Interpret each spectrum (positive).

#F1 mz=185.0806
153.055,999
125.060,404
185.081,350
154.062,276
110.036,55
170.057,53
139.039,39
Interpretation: [M+H]+, C9H12O4, COc1cc(O)cc(OC)c1OC, 3,4,5-Trimethoxyphenol [level 2] A positional isomer or stereoisomer could give the same spectrum. Class: Benzenoids > Phenols. Retention 116 s.
Peaks: 125.060 C7H9O2+ (loss of C2H4O2) | 139.039 C7H7O3+ (loss of C2H6O) | 153.055 C8H9O3+ (loss of CH4O) | 154.062 C8H10O3+• | 185.081 C9H13O4+ precursor

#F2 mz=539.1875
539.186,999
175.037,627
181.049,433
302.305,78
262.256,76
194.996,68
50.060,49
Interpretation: No confident match or formula. Retention 147 s.

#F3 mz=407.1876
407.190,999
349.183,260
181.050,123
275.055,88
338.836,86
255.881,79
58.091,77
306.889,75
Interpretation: Unassigned. Retention 141 s.

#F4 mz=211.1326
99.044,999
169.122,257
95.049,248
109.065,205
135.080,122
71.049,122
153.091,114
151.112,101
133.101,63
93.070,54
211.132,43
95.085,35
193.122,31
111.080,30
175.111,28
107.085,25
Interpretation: Ion formula C12H19O3+; adduct and structure open. (p = 1.00). Retention 119 s.
Peaks: 71.049 C4H7O+ (loss of C8H12O2) | 93.070 C7H9+ (loss of C5H10O3) | 95.049 C6H7O+ (loss of C6H12O2) | 99.044 C5H7O2+ (loss of C7H12O) | 109.065 C7H9O+ (loss of C5H10O2) | 133.101 C10H13+ (loss of C2H6O3) | 135.080 C9H11O+ (loss of C3H8O2) | 151.112 C10H15O+ (loss of C2H4O2) | 153.091 C9H13O2+ (loss of C3H6O) | 169.122 C10H17O2+ (loss of C2H2O) | 211.132 C12H19O3+ precursor

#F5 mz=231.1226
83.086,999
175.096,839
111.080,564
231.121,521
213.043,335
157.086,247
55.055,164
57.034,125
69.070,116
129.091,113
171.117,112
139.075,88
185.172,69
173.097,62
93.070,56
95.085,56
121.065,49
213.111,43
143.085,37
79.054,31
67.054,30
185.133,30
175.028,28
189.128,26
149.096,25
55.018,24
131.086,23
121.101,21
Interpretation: Not annotated. Retention 149 s.

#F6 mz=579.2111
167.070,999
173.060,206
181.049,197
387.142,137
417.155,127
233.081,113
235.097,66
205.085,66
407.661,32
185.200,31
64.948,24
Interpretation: No annotation. Retention 156 s.

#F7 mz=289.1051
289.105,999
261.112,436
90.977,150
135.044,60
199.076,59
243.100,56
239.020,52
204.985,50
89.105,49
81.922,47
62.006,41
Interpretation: Unassigned. Retention 138 s.

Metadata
Source: Homo sapiens
MS platform: Q Exactive
Extract: ethanol-water (1:1)
Method: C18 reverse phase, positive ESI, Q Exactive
Clinical group: Staphylococcus aureus device infection
Treatment: bacteriophage therapy with antibiotics
Material: nasal cavity swab
Time: day 17
Study: Bacteriophage
Tags: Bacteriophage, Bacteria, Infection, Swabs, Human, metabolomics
